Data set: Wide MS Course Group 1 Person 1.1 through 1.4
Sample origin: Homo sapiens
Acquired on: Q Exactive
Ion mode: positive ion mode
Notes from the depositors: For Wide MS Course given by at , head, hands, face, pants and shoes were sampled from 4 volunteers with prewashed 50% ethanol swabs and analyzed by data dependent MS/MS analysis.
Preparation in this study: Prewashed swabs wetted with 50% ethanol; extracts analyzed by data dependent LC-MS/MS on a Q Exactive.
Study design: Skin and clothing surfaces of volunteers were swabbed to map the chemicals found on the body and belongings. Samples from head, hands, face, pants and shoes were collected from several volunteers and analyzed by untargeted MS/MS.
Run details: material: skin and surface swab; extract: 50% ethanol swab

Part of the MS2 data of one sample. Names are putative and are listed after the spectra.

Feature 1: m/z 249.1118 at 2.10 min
MAJOR: 249.1118 [precursor]
MODERATE: 159.0804 [C11H11O+] / 187.0752 [C12H11O2+] / 131.0856 [C10H11+] / 189.0910 [C12H13O2+]
MINOR: 204.0778 [C12H12O3+•] / 231.1014 [C14H15O3+] / 161.0961 [C11H13O+] / 129.0701 [C10H9+] / 99.0444 [C5H7O2+] / 171.0825 / 157.0670 / 109.0651 [C7H9O+] / 123.0805 [C8H11O+]
Feature 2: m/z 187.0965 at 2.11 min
MAJOR: 123.0806 [C8H11O+]
MODERATE: 95.0860 [C7H11+] / 81.0704 [C6H9+] / 151.0753 [C9H11O2+] / 141.0909 [C8H13O2+] / 79.0548 [C6H7+] / 105.0702 [C8H9+] / 124.0839
MINOR: 169.0859 [C9H13O3+] / 187.0963 [precursor] / 153.0909 / 125.0960 [C8H13O+] / 111.0806 [C7H11O+] / 107.0858 [C8H11+]
Feature 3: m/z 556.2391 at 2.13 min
MAJOR: 347.1487 [C19H23O6+]
MODERATE: 175.0753 [C11H11O2+] / 181.0858 [C10H13O3+] / 348.1524 / 167.0703 [C9H11O3+] / 329.1381 [C19H21O5+] / 301.1064 [C17H17O5+]
MINOR: 89.0602 [C4H9O2+] / 193.0889 / 181.0496 [C9H9O4+] / 147.0440 [C9H7O2+] / 303.1218 [C17H19O5+] / 271.0967 [C16H15O4+] / 176.0792
Feature 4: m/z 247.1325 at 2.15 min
MAJOR: 199.1117 [C14H15O+] / 247.1326 [precursor] / 123.0806 [C8H11O+] / 95.0496 [C6H7O+]
MODERATE: 159.0804 [C11H11O+] / 211.1118 [C15H15O+] / 119.0857 [C9H11+] / 145.1012 [C11H13+] / 229.1224 [C15H17O2+] / 131.0856 [C10H11+] / 187.1117 [C13H15O+] / 105.0702 [C8H9+] / 217.1223 [C14H17O2+] / 201.1273 [C14H17O+]
Feature 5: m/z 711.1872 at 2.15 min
MAJOR: 139.0390 [C7H7O3+] / 127.0391 [C6H7O3+] / 467.1883 / 291.0860 [C15H15O6+] / 123.0443 [C7H7O2+]
MODERATE: 163.0389 [C9H7O3+] / 247.0604 [C13H11O5+] / 289.0701 [C15H13O6+] / 468.1924 / 165.0569 / 135.0459 / 271.0600 [C15H11O5+] / 287.0556 [C15H11O6+] / 151.0389 [C8H7O3+]
Feature 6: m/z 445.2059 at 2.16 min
MAJOR: 265.1431 [C15H21O4+]
MODERATE: 193.0858 [C11H13O3+] / 247.1326 [C15H19O3+] / 266.1465 / 111.0443 [C6H7O2+] / 175.0752 [C11H11O2+]
MINOR: 199.1115 [C14H15O+] / 217.1221 [C14H17O2+] / 187.1116 [C13H15O+] / 159.1167 [C12H15+] / 159.0804 [C11H11O+] / 147.0803 [C10H11O+] / 229.1219 [C15H17O2+] / 211.1115 [C15H15O+]
Feature 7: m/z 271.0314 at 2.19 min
MAJOR: 156.0113 [C6H6NO2S+]
MODERATE: 108.0447 [C6H6NO+] / 92.0499 [C6H6N+] / 271.0316 [precursor]
MINOR: 157.0149 / 110.0603 / 116.0278 [C3H6N3S+] / 158.0065 / 109.0480 / 211.0759 / 165.0696
Feature 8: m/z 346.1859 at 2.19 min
MAJOR: 107.0494 [C7H7O+] / 211.0751
MODERATE: 149.0960 [C10H13O+] / 85.0289 [C4H5O2+] / 253.0856
MINOR: 108.0527 / 275.1050 / 225.0907 / 251.1063 / 145.0494 [C6H9O4+] / 212.0785 / 150.0993 / 127.0390 [C6H7O3+] / 173.0596 [C11H9O2+]
Feature 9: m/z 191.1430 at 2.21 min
MAJOR: 133.1012 [C10H13+] / 149.0597
MODERATE: 131.0492 / 191.1428 [precursor] / 131.0855 [C10H11+] / 105.0702 [C8H9+] / 173.1324 [C13H17+] / 173.0961 / 135.0804 [C9H11O+] / 149.0981 / 107.0494 [C7H7O+] / 107.0858 [C8H11+] / 119.0871 / 147.1187
Feature 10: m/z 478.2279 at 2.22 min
MAJOR: 115.0392 [C5H7O3+] / 107.0494 [C7H7O+] / 133.0495 [C5H9O4+] / 97.0288 [C5H5O2+]
MODERATE: 87.0446 [C4H7O2+] / 149.0960 [C10H13O+] / 149.0597 [C9H9O2+] / 85.0289 [C4H5O2+] / 89.0602 / 133.0859 / 150.0761 [C5H12NO4+] / 173.0959 [C12H13O+] / 203.0701 [C12H11O3+] / 191.1065 [C12H15O2+]
Feature 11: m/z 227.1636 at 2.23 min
MAJOR: 99.0445 [C5H7O2+] / 123.0806 [C8H11O+] / 127.0755 [C7H11O2+] / 209.1534 [C13H21O2+] / 151.1117 [C10H15O+] / 133.1012 [C10H13+] / 169.0858 [C9H13O3+]
MODERATE: 93.0703 [C7H9+] / 167.0702 / 191.1429 [C13H19O+] / 153.0910 [C9H13O2+] / 109.1015 [C8H13+] / 107.0859 [C8H11+] / 173.1325 [C13H17+]
Feature 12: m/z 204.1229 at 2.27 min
MAJOR: 86.0969 [C5H12N+] / 158.1175 [C8H16NO2+]
MODERATE: 159.1209
MINOR: 132.1019 [C6H14NO2+] / 87.1002 / 102.0553 [C4H8NO2+]

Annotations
1 (249.1118): Composition C14H17O4+; not identified further. Estimated probability 1.00.
2 (187.0965): Composition C9H15O4+; not identified further.
3 (556.2391): Likely formula C26H34O12 ([M+NH4]+, ion C26H38NO12+). Class: 2-arylbenzofuran flavonoids. Estimated probability 0.99.
4 (247.1325): Composition C15H19O3+; not identified further. Estimated probability 1.00.
5 (711.1872): Likely formula C35H34O16 ([M+H]+, ion C35H35O16+). Class: Flavonoids. Estimated probability 0.94.
Possible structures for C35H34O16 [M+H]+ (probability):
- Oc1cc(O)c2c(c1)OC(c1ccc(O)c(O)c1)C(OC1OCC(O)C(O)C1O)C2c1c(O)cc(O)c2c1OC(c1ccc(O)c(O)c1)C(O)C2 (in silico): 0.16
- Oc1cc(O)c2c(c1)OC(c1ccc(O)c(O)c1)C(O)C2c1c(OC2OCC(O)C(O)C2O)cc(O)c2c1OC(c1ccc(O)c(O)c1)C(O)C2: 0.06
- other: 0.78
6 (445.2059): C21H32O10, [M+H]+, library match (level 2). SMILES CC(C=CC1(O)C2(C)COC1(C)CC(OC1OC(CO)C(O)C(O)C1O)C2)=CC(=O)O A positional isomer or stereoisomer could give the same spectrum. Class: Prenol lipids.
7 (271.0314): Neutral formula C9H10N4O2S2 ([M+H]+); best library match sulfamethizole, SMILES Cc1nnc(NS(=O)(=O)c2ccc(N)cc2)s1. Compound class: Benzenoids > Benzene and substituted derivatives.
8 (346.1859): Likely formula C16H24O7 ([M+NH4]+, ion C16H28NO7+). Estimated probability 0.99.
Possible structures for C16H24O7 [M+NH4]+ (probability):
- Rhododendrin, CC(CCc1ccc(O)cc1)OC1OC(CO)C(O)C(O)C1O: 0.46
- CC(O)CCc1ccc(OC2OC(CO)C(O)C(O)C2O)cc1: 0.17
- other: 0.37
9 (191.1430): Composition C13H19O+; not identified further.
10 (478.2279): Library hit: CC(CCc1ccc(O)cc1)OC1OC(COC2OCC(O)(CO)C2O)C(O)C(O)C1O; C21H32O11; [M+NH4]+. A positional isomer or stereoisomer could give the same spectrum. Belongs to Fatty Acyls.
11 (227.1636): Likely formula C13H22O3 ([M+H]+, ion C13H23O3+). Estimated probability 0.99.
12 (204.1229): Composition C9H18NO4+; not identified further. Class: Carboxylic acids and derivatives.
